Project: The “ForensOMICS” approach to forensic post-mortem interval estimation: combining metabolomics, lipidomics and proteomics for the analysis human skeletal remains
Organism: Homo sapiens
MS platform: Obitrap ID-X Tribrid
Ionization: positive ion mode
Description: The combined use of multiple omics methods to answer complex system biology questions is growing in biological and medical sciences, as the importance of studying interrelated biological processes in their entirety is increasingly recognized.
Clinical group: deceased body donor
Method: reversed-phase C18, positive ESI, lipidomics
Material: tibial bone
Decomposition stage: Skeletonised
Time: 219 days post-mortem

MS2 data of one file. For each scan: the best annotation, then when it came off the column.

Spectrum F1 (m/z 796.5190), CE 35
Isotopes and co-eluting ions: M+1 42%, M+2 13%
796.519 : 999 C43H74NO12+ precursor
181.122 : 184 C11H17O2+
199.133 : 158 C11H19O3+
383.243 : 110 C24H33NO3+•
167.106 : 61 C10H15O2+
185.117 : 54 C10H17O3+
125.096 : 47 C8H13O+
397.258 : 39 C22H37O6+
143.070 : 23 C7H11O3+
581.367 : 21 C32H53O9+
107.085 : 17 C8H11+
121.101 : 16 C9H13+
111.080 : 12 C7H11O+
365.233 : 11
ID: The ion is C43H74NO12+. RT 2.8 min.

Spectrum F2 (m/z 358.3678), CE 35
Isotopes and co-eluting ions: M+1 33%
358.368 : 999 C22H48NO2+ precursor
340.357 : 69 C22H46NO+ (H2O lost)
88.075 : 59
106.086 : 41
70.065 : 25
102.091 : 14
126.901 : 11
351.862 : 11
71.085 : 11 C5H11+
318.238 : 11
103.038 : 10
155.828 : 9
346.747 : 9
134.843 : 8
ID: The ion is C22H48NO2+. RT 2.8 min.

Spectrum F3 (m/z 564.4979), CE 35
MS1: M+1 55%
376.394 : 999 C26H50N+
546.488 : 293 C35H64NO3+ (H2O lost)
564.502 : 206 C35H66NO4+ precursor
89.059 : 92
295.226 : 53 C18H31O3+
362.378 : 51 C25H48N+
390.411 : 37
83.085 : 34
133.085 : 33
348.363 : 30
547.333 : 26
369.024 : 21
116.976 : 21
81.070 : 20
ID: Tentative composition C35H66NO4+. RT 2.7 min.

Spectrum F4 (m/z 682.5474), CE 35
86.096 : 999 C5H12N+
245.185 : 746 C12H25N2O3+
393.348 : 337 C24H45N2O2+
552.436 : 331 C31H58N3O5+
89.059 : 303
421.342 : 295 C25H45N2O3+
133.085 : 251
665.521 : 188 C37H69N4O6+ (NH3 lost)
199.180 : 140 C11H23N2O+
637.526 : 113 C36H69N4O5+ (CH3NO lost)
439.353 : 103 C25H47N2O4+
358.270 : 97 C18H36N3O4+
177.112 : 89
87.044 : 69 C4H7O2+
ID: Ion C37H72N5O6+, likely [M+NH4]+ of C37H68N4O6; structure open. RT 3.4 min.

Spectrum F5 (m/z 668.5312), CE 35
86.096 : 999 C5H12N+
231.170 : 919 C11H23N2O3+
421.343 : 483
393.348 : 461
538.421 : 417
651.506 : 320 C36H67N4O6+ (NH3 lost)
89.059 : 171
439.353 : 164
623.511 : 163 C35H67N4O5+ (CH3NO lost)
213.159 : 107 C11H21N2O2+
344.254 : 106 C17H34N3O4+
552.437 : 99
520.410 : 99
185.164 : 94 C10H21N2O+
ID: Ion C36H70N5O6+, likely [M+NH4]+ of C36H66N4O6; structure open. Likely class: Peptidomimetics. RT 3.3 min.

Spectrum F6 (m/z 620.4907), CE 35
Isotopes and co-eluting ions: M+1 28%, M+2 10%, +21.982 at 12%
334.240 : 999 C17H36NO3S+
352.251 : 858 C17H38NO4S+
602.480 : 586 C34H68NO5S+ (H2O lost)
124.006 : 270 C2H6NO3S+
620.491 : 230 C34H70NO6S+ precursor
584.470 : 187 C34H66NO4S+ (2 H2O lost)
252.268 : 115 C17H34N+
95.085 : 73 C7H11+
109.101 : 59 C8H13+
81.070 : 55 C6H9+
97.101 : 32
83.085 : 32
123.116 : 27
105.995 : 24
ID: The ion is C34H70NO6S+. Likely class: Fatty Acyls. RT 4.2 min.

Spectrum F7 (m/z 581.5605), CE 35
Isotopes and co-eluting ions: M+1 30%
581.560 : 999 C36H73N2O3+ precursor
264.268 : 996 C18H34N+
563.550 : 395 C36H71N2O2+ (H2O lost)
528.513 : 247 C36H66NO+ (2 H2O + NH3 lost)
252.268 : 156 C17H34N+
545.540 : 142 C36H69N2O+ (2 H2O lost)
89.059 : 118
282.279 : 116 C18H36NO+
533.541 : 93
328.140 : 58
460.928 : 58
481.669 : 53
243.960 : 52
103.990 : 50
ID: Ion C36H73N2O3+, likely [M+NH4]+ of C36H69NO3; structure open. Likely class: Sphingolipids. RT 3.0 min.

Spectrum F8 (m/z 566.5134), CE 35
364.394 : 999 C25H50N+
534.487 : 285 C34H64NO3+ (CH4O lost)
378.410 : 235 C26H52N+
566.515 : 97 C35H68NO4+ precursor
548.501 : 88 C35H66NO3+ (H2O lost)
227.211 : 63
156.138 : 53 C9H18NO+
295.226 : 39
311.294 : 38
89.059 : 33
188.065 : 33
362.867 : 32
202.922 : 31
537.022 : 31
ID: Tentative composition C35H68NO4+. RT 3.1 min.

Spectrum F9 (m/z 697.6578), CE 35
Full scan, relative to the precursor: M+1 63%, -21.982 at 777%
360.323 : 999 C22H43NNaO+
360.970 : 38
597.708 : 37
154.146 : 35
181.945 : 35
205.791 : 35
168.880 : 34
148.929 : 33
188.866 : 33
145.155 : 33
109.083 : 33
133.085 : 32
ID: The ion is C44H86N2NaO2+. This ion alone may not settle the call. RT 4.5 min.

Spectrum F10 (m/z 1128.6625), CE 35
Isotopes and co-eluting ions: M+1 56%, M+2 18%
1083.640 : 999 C53H91N6O17+ (CH3NO lost)
343.222 : 576
1128.661 : 504 C54H94N7O18+ precursor
1111.635 : 318 C54H91N6O18+ (NH3 lost)
172.133 : 287 C9H18NO2+
371.218 : 236
713.432 : 218
144.102 : 205 C7H14NO2+
514.311 : 176
884.519 : 148
272.149 : 145 C13H22NO5+
172.096 : 107 C8H14NO3+
542.343 : 93
200.128 : 91 C10H18NO3+
ID: [M+NH4]+, C54H90N6O18, CC1OC(=O)C(C(C)C)N=C(O)C(C(C)C)OC(=O)C(C(C)C)N=C(O)C(C)OC(=O)C(C(C)C)N=C(O)C(C(C)C)OC(=O)C(C(C)C)N=C(O)C(C)OC(=O)C(C(C)C)N=C(O)C(C(C)C)OC(=O)C(C(C)C)N=C1O, valinomycin [level 2]. RT 3.1 min.

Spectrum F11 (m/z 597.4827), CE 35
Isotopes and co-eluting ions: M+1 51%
555.472 : 999 C32H63N2O5+ (C2H2O lost)
306.315 : 391 C21H40N+
366.337 : 167 C23H44NO2+
537.462 : 163 C32H61N2O4+ (C2H4O2 lost)
84.080 : 132 C5H10N+
369.348 : 125 C22H45N2O2+
597.487 : 75 C34H65N2O6+ precursor
89.059 : 62
130.086 : 51 C6H12NO2+
254.284 : 38
324.326 : 35
308.330 : 30
411.357 : 28
133.086 : 27
ID: Formula C34H64N2O6 ([M+H]+), rings plus double bonds: 4. No structure assigned. RT 3.6 min.

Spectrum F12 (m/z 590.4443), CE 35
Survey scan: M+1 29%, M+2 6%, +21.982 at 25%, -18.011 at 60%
572.433 : 999 C32H62NO5S+ (H2O lost)
352.252 : 760 C17H38NO4S+
334.241 : 633 C17H36NO3S+
332.225 : 345 C17H34NO3S+
250.253 : 315 C17H32N+
554.422 : 279 C32H60NO4S+ (2 H2O lost)
124.006 : 202 C2H6NO3S+
95.085 : 166 C7H11+
81.070 : 163 C6H9+
221.189 : 92 C15H25O+
97.101 : 75 C7H13+
109.101 : 71 C8H13+
79.054 : 70 C6H7+
490.461 : 67 C32H60NO2+ (H4O4S lost)
ID: Ion C32H64NO6S+, likely [M+H]+ of C32H63NO6S; structure open. Likely class: Fatty Acyls. RT 3.6 min.
Possible structures for C32H63NO6S [M+H]+ (probability): CC(C)CCCCCCCCCCCC(O)C(CS(=O)(=O)O)NC(=O)C(=O)CCCCCCCCCCC(C)C 19% | CCCCCC=CCCCCCCC(O)C(=O)NC(CS(=O)(=O)O)C(O)CCCCCCCCCCCCCC 9% | not listed 72%

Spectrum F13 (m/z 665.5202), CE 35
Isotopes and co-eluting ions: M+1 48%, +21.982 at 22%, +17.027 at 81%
86.096 : 999 C5H12N+
245.186 : 419 C12H25N2O3+
421.342 : 357 C25H45N2O3+
393.348 : 279
439.353 : 152 C25H47N2O4+
89.059 : 126
227.175 : 119 C12H23N2O2+
199.180 : 109 C11H23N2O+
552.435 : 107 C31H58N3O5+
637.526 : 74 C36H69N4O5+ (CO lost)
133.086 : 66
665.526 : 61 C37H69N4O6+ precursor
87.044 : 53 C4H7O2+
506.431 : 51
ID: Ion C37H69N4O6+, likely [M+H]+ of C37H68N4O6; structure open. RT 3.4 min.

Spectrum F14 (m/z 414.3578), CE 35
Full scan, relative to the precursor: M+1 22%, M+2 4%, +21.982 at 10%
104.070 : 999 C4H10NO2+
396.347 : 302 C24H46NO3+ (H2O lost)
97.101 : 213 C7H13+
69.070 : 191 C5H9+
83.085 : 181 C6H11+
293.283 : 146 C20H37O+
102.055 : 136 C4H8NO2+
111.116 : 108 C8H15+
414.356 : 93 C24H48NO4+ precursor
71.085 : 54 C5H11+
275.273 : 46
95.085 : 41 C7H11+
85.101 : 40
125.132 : 34
ID: The ion is C24H48NO4+. RT 2.7 min.

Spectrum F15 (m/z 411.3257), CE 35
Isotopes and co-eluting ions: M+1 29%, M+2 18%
191.106 : 999 C12H15O2+
173.096 : 920 C12H13O+
411.326 : 827 C28H43O2+ precursor
393.315 : 599 C28H41O+ (H2O lost)
175.111 : 271 C12H15O+
69.070 : 163 C5H9+
144.044 : 139
213.127 : 138 C15H17O+
215.142 : 92 C15H19O+
145.101 : 82 C11H13+
83.085 : 80 C6H11+
109.101 : 60 C8H13+
187.111 : 56 C13H15O+
95.085 : 51 C7H11+
ID: The ion is C28H43O2+. Likely class: Steroids and steroid derivatives. RT 3.2 min.

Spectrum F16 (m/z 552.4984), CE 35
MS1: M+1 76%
364.393 : 999 C25H50N+
534.488 : 352 C34H64NO3+ (H2O lost)
552.500 : 204 C34H66NO4+ precursor
350.378 : 184 C24H48N+
89.059 : 85
378.410 : 84 C26H52N+
227.211 : 80
133.085 : 54
328.295 : 45
83.085 : 36
156.138 : 35
535.457 : 34
90.872 : 34
322.256 : 31
ID: Tentative composition C34H66NO4+. RT 2.9 min.

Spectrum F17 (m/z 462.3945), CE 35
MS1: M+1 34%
444.384 : 999 C29H50NO2+ (H2O lost)
203.106 : 559 C13H15O2+
166.086 : 440 C9H12NO2+
151.075 : 321 C9H11O2+
444.457 : 310
165.091 : 281 C10H13O2+
81.070 : 190 C6H9+
178.086 : 174 C10H12NO2+
189.090 : 165 C12H13O2+
69.070 : 161 C5H9+
177.091 : 145 C11H13O2+
97.101 : 130 C7H13+
89.059 : 128
71.085 : 118 C5H11+
ID: Tentative composition C29H52NO3+. RT 3.1 min.

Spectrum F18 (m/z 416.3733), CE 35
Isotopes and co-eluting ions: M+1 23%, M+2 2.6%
382.368 : 999
319.299 : 636 C22H39O+ (C2H11NO3 lost)
336.326 : 591 C22H42NO+ (C2H8O3 lost)
81.070 : 348 C6H9+
95.085 : 300 C7H11+
69.070 : 283 C5H9+
109.101 : 276 C8H13+
301.289 : 240 C22H37+
83.085 : 176 C6H11+
97.101 : 150 C7H13+
67.054 : 130 C5H7+
121.101 : 120 C9H13+
71.085 : 116 C5H11+
123.116 : 103 C9H15+
ID: Formula only (level 4): ion C24H50NO4+; adduct uncertain. RT 3.8 min.

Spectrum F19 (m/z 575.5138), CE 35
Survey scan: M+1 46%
575.514 : 999 C36H67N2O3+ precursor
557.503 : 509 C36H65N2O2+ (H2O lost)
543.488 : 117 C35H63N2O2+ (CH4O lost)
459.395 : 56 C29H51N2O2+
539.493 : 40 C36H63N2O+ (2 H2O lost)
473.409 : 21 C30H53N2O2+
557.453 : 15
401.388 : 13
141.870 : 11
ID: Tentative composition C36H67N2O3+. RT 2.9 min.

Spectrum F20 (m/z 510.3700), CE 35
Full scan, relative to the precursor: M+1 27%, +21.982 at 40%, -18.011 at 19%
142.026 : 999 C2H9NO4P+
369.352 : 463 C27H45+ from *C1CCC2(C)C(=CCC3C2CCC2(C)C(C(C)CCCC(C)C)CCC32)C1
147.116 : 113 C11H15+
161.132 : 92 C12H17+
89.059 : 68
95.085 : 67 C7H11+
109.101 : 63 C8H13+
135.116 : 62 C10H15+
175.148 : 55 C13H19+
133.085 : 45
465.380 : 39
107.085 : 39 C8H11+
81.070 : 38 C6H9+
243.210 : 38 C18H27+
ID: C29H52NO4P, [M+H]+, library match (level 2). SMILES CC(C)CCCC(C)C1CCC2C3CC=C4CC(OP(=O)(O)OCCN)CCC4(C)C3CCC12C. RT 3.9 min.

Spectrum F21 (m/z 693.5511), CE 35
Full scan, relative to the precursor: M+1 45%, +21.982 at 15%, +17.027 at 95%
86.096 : 999 C5H12N+
245.185 : 629 C12H25N2O3+
449.374 : 432 C27H49N2O3+
421.379 : 256 C26H49N2O2+
227.175 : 140 C12H23N2O2+
580.467 : 139 C33H62N3O5+
199.180 : 122 C11H23N2O+
467.384 : 116 C27H51N2O4+
132.102 : 62 C6H14NO2+
200.164 : 52 C11H22NO2+
693.551 : 45 C39H73N4O6+ precursor
665.558 : 39
154.159 : 39
336.290 : 37
ID: Ion C39H73N4O6+, likely [M+H]+ of C39H72N4O6; structure open. RT 4.3 min.

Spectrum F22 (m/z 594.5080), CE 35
559.471 : 999 C36H63O4+ (H2O + NH3 lost)
429.372 : 487
89.059 : 464
541.460 : 246 C36H61O3+ (2 H2O + NH3 lost)
133.085 : 192
513.466 : 180 C35H61O2+ (CH7NO3 lost)
411.362 : 163
401.378 : 110 C28H49O+
447.383 : 107 C29H51O3+
81.070 : 106 C6H9+
95.085 : 95 C7H11+
85.101 : 85 C6H13+
87.044 : 85 C4H7O2+
121.101 : 82 C9H13+
ID: Ion C36H68NO5+, likely [M+NH4]+ of C36H64O5; structure open. RT 4.4 min.

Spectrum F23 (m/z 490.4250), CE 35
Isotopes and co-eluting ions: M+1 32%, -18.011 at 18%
490.426 : 999 C31H56NO3+ precursor
165.091 : 710 C10H13O2+
472.415 : 553 C31H54NO2+ (H2O lost)
203.106 : 146 C13H15O2+
177.090 : 109 C11H13O2+
191.106 : 105 C12H15O2+
197.044 : 83
445.329 : 77
427.357 : 64 C29H47O2+ (C2H9NO lost)
205.122 : 64 C13H17O2+
71.085 : 63 C5H11+
427.321 : 58
95.085 : 57 C7H11+
89.059 : 57
ID: C31H56NO3+ fits the precursor and fragments; [M+H]+ of C31H55NO3. Structure not assigned. RT 3.3 min.

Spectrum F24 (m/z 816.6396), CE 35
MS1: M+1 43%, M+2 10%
133.085 : 999
89.059 : 974 C4H9O2+
800.616 : 617
177.112 : 452 C8H17O4+
341.341 : 279 C22H45O2+
385.368 : 187 C24H49O3+
117.091 : 176 C6H13O2+
386.371 : 159
131.070 : 134 C6H11O3+
342.343 : 128
406.806 : 127
134.089 : 127
480.542 : 121
335.170 : 112 C15H27O8+
ID: Ion C42H90NO13+, likely [M+NH4]+ of C42H86O13; structure open. RT 3.6 min.
Possible structures for C42H86O13 [M+NH4]+ (probability): CCCCCCCCCCCCCCCCCCOCCOCCOCCOCCOCCOCCOCCOCCOCCOCCOCCOCCO 50% | CCCCCCCCC(CCCCCCCC)COCCOCCOCCOCCOCCOCCOCCOCCOCCOCCOCCOCCO 3% | not listed 47%

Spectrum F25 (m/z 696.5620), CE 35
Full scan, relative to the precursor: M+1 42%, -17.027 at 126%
86.096 : 999 C5H12N+
421.379 : 620 C26H49N2O2+
231.170 : 619 C11H23N2O3+
449.374 : 359 C27H49N2O3+
566.452 : 285 C32H60N3O5+
679.535 : 193 C38H71N4O6+ (NH3 lost)
185.165 : 154 C10H21N2O+
467.384 : 122 C27H51N2O4+
651.542 : 110 C37H71N4O5+ (CH3NO lost)
213.159 : 96 C11H21N2O2+
336.289 : 90 C21H38NO2+
344.254 : 85
132.102 : 84 C6H14NO2+
548.441 : 59 C32H58N3O4+
ID: Ion C38H74N5O6+, likely [M+NH4]+ of C38H70N4O6; structure open. RT 4.1 min.

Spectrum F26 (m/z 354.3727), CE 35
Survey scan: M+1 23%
354.373 : 999 C23H48NO+ precursor
336.362 : 183 C23H46N+ (H2O lost)
87.044 : 45
130.065 : 37
95.085 : 33 C7H11+
69.070 : 28 C5H9+
319.153 : 25
117.932 : 25
117.057 : 24
83.085 : 23 C6H11+
67.042 : 21
ID: The ion is C23H48NO+. RT 2.9 min.

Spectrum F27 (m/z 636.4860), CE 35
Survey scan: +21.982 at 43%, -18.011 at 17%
334.240 : 999 C17H36NO3S+
618.475 : 676 C34H68NO6S+ (H2O lost)
600.464 : 566 C34H66NO5S+ (2 H2O lost)
352.251 : 457 C17H38NO4S+
636.485 : 371 C34H70NO7S+ precursor
124.006 : 215 C2H6NO3S+
89.059 : 172
133.085 : 155
95.085 : 152 C7H11+
252.268 : 127 C17H34N+
81.069 : 107 C6H9+
109.101 : 100 C8H13+
87.044 : 80 C4H7O2+
83.085 : 77 C6H11+
ID: Tentative composition C34H70NO7S+. This ion alone may not settle the call. RT 4.0 min.
